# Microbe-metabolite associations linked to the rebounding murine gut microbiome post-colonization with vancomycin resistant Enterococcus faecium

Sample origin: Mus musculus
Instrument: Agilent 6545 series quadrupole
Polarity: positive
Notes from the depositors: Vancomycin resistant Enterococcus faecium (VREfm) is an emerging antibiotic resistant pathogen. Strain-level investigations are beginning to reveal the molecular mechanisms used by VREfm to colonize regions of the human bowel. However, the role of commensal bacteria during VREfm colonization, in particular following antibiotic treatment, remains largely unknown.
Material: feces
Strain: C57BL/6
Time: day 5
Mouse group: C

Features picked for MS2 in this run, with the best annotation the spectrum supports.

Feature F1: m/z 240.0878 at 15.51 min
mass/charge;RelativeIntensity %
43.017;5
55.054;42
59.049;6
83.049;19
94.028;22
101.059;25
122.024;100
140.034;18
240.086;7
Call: C11H14NO5+; most likely C11H13NO5 as [M+H]+. No structure assigned. Confidence 0.82.
Fragment ions: 240.086: C11H14NO5+ precursor | 140.034: C6H6NO3+ | 122.024: C6H4NO2+ | 101.059: C5H9O2+ | 94.028: C5H4NO+ | 83.049: C5H7O+ | 59.049: C3H7O+ | 55.054: C4H7+ | 43.017: C2H3O+

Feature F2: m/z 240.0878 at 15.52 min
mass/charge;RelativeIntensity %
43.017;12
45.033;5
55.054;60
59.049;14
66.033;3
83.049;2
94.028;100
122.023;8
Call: C11H14NO5+; most likely C11H13NO5 as [M+H]+. No structure assigned. Confidence 0.99.
Fragment ions: 122.023: C6H4NO2+ | 94.028: C5H4NO+ | 59.049: C3H7O+ | 55.054: C4H7+ | 45.033: C2H5O+ | 43.017: C2H3O+

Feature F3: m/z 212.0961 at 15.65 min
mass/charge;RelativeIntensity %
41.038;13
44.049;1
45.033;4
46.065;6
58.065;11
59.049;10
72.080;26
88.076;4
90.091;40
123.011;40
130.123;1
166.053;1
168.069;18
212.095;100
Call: Composition C7H18NO4S+; not identified further. Confidence 1.00.
Fragment ions: 212.095: C7H18NO4S+ precursor | 168.069: C5H14NO3S+ (loss of C2H4O) | 123.011: C3H7O3S+ (loss of C4H11NO) | 90.091: C4H12NO+ | 88.076: C4H10NO+ | 72.080: C4H10N+ | 59.049: C3H7O+ | 58.065: C3H8N+ | 46.065: C2H8N+ | 45.033: C2H5O+ | 41.038: C3H5+

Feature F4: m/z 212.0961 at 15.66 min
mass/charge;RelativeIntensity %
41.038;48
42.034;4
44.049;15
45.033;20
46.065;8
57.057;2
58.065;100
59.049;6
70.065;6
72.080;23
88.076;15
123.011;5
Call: Composition C7H18NO4S+; not identified further. Confidence 0.98.
Fragment ions: 123.011: C3H7O3S+ (loss of C4H11NO) | 88.076: C4H10NO+ | 72.080: C4H10N+ | 70.065: C4H8N+ | 59.049: C3H7O+ | 58.065: C3H8N+ | 46.065: C2H8N+ | 45.033: C2H5O+ | 44.049: C2H6N+ | 42.034: C2H4N+ | 41.038: C3H5+

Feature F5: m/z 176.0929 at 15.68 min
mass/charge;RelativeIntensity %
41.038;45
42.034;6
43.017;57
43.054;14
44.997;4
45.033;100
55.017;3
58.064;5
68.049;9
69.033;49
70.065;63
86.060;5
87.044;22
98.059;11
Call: C7H14NO4+; most likely C7H13NO4 as [M+H]+. No structure assigned. Confidence 0.99.
Fragment ions: 98.059: C5H8NO+ (loss of C2H6O3) | 87.044: C4H7O2+ (loss of C3H7NO2) | 86.060: C4H8NO+ (loss of C3H6O3) | 70.065: C4H8N+ | 69.033: C4H5O+ | 68.049: C4H6N+ | 58.064: C3H8N+ | 45.033: C2H5O+ | 44.997: CHO2+ | 43.054: C3H7+ | 43.017: C2H3O+ | 42.034: C2H4N+ | 41.038: C3H5+
Chance of each structure for C7H13NO4 [M+H]+: Spermidic acid, O=C(O)CCCNCCC(=O)O, p=22% | 4-[(2-methoxyacetyl)amino]butanoic acid, COCC(=O)NCCCC(=O)O, p=3% | other, p=75%

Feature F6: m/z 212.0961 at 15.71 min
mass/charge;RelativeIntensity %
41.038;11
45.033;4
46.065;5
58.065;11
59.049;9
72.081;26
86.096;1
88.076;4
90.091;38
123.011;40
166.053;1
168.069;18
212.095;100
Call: Composition C7H18NO4S+; not identified further. Likely class: Organic sulfonic acids and derivatives. Confidence 1.00.
Fragment ions: 212.095: C7H18NO4S+ precursor | 168.069: C5H14NO3S+ (loss of C2H4O) | 123.011: C3H7O3S+ (loss of C4H11NO) | 90.091: C4H12NO+ | 88.076: C4H10NO+ | 72.081: C4H10N+ | 59.049: C3H7O+ | 58.065: C3H8N+ | 46.065: C2H8N+ | 45.033: C2H5O+ | 41.038: C3H5+

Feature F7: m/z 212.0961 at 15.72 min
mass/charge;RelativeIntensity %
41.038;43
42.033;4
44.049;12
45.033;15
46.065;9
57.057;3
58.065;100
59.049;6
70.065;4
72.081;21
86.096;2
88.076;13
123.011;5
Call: Composition C7H18NO4S+; not identified further. Likely class: Organic sulfonic acids and derivatives. Confidence 0.98.
Fragment ions: 123.011: C3H7O3S+ (loss of C4H11NO) | 88.076: C4H10NO+ | 72.081: C4H10N+ | 70.065: C4H8N+ | 59.049: C3H7O+ | 58.065: C3H8N+ | 46.065: C2H8N+ | 45.033: C2H5O+ | 44.049: C2H6N+ | 41.038: C3H5+

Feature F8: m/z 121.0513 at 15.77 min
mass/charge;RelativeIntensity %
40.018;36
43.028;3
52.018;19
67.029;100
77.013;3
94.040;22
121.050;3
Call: [M+H]+, C5H4N4, c1ncc2nc[nH]c2n1, Purine [level 2].
Fragment ions: 121.050: C5H5N4+ precursor | 94.040: C4H4N3+ (loss of HCN) | 67.029: C3H3N2+ (loss of C2H2N2) | 52.018: C3H2N+ (loss of C2H3N3) | 40.018: C2H2N+ (loss of C3H3N3)

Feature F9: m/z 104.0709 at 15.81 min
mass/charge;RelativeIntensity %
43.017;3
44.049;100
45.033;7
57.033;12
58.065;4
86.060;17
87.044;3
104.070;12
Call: C4H10NO2+; most likely C4H9NO2 as [M+H]+. No structure assigned. Confidence 0.98.
Fragment ions: 104.070: C4H10NO2+ precursor | 86.060: C4H8NO+ (loss of H2O) | 57.033: C3H5O+ (loss of CH5NO) | 45.033: C2H5O+ (loss of C2H5NO) | 44.049: C2H6N+ (loss of C2H4O2)
Chance of each structure for C4H9NO2 [M+H]+: 3-Aminobutanoic acid, CC(N)CC(=O)O, p=49% | other, p=51%

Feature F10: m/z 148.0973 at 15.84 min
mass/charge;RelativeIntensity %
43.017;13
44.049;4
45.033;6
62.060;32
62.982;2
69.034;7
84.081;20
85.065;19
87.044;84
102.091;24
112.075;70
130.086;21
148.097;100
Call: Composition C6H14NO3+; not identified further. Confidence 1.00.
Fragment ions: 148.097: C6H14NO3+ precursor | 130.086: C6H12NO2+ (loss of H2O) | 112.075: C6H10NO+ (loss of 2 H2O) | 102.091: C5H12NO+ (loss of CH2O2) | 87.044: C4H7O2+ (loss of C2H7NO) | 85.065: C5H9O+ (loss of CH5NO2) | 84.081: C5H10N+ (loss of CH2O2 + H2O) | 69.034: C4H5O+ (loss of C2H9NO2) | 62.060: C2H8NO+ (loss of C4H6O2) | 45.033: C2H5O+ | 44.049: C2H6N+ | 43.017: C2H3O+

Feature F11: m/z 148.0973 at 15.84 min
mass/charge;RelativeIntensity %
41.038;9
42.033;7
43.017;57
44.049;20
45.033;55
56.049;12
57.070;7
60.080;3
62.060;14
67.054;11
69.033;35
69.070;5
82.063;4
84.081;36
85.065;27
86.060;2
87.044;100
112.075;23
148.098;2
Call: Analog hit: gamma-Aminobutyric acid | NCCCC(=O)O | [M+H]+ | delta +44.0262 | +C2H4O. So [M+H]+ of C6H13NO3. The scaffold is a hypothesis.
Fragment ions: 148.098: C6H14NO3+ precursor | 112.075: C6H10NO+ (loss of 2 H2O) | 87.044: C4H7O2+ (loss of C2H7NO) | 86.060: C4H8NO+ (loss of C2H6O2) | 85.065: C5H9O+ (loss of CH5NO2) | 69.033: C4H5O+ (loss of C2H9NO2) | 45.033: C2H5O+ | 43.017: C2H3O+ | 41.038: C3H5+

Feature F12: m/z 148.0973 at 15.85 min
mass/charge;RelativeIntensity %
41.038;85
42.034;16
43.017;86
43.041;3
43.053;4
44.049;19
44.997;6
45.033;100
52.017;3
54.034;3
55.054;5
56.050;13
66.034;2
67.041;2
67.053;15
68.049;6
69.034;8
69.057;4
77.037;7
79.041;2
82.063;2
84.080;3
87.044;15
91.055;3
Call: Composition C6H14NO3+; not identified further. Confidence 1.00.
Fragment ions: 87.044: C4H7O2+ (loss of C2H7NO) | 69.034: C4H5O+ (loss of C2H9NO2) | 68.049: C4H6N+ (loss of C2H8O3) | 56.050: C3H6N+ (loss of C3H8O3) | 55.054: C4H7+ (loss of C2H7NO3) | 45.033: C2H5O+ | 44.997: CHO2+ | 44.049: C2H6N+ | 43.017: C2H3O+ | 42.034: C2H4N+ | 41.038: C3H5+
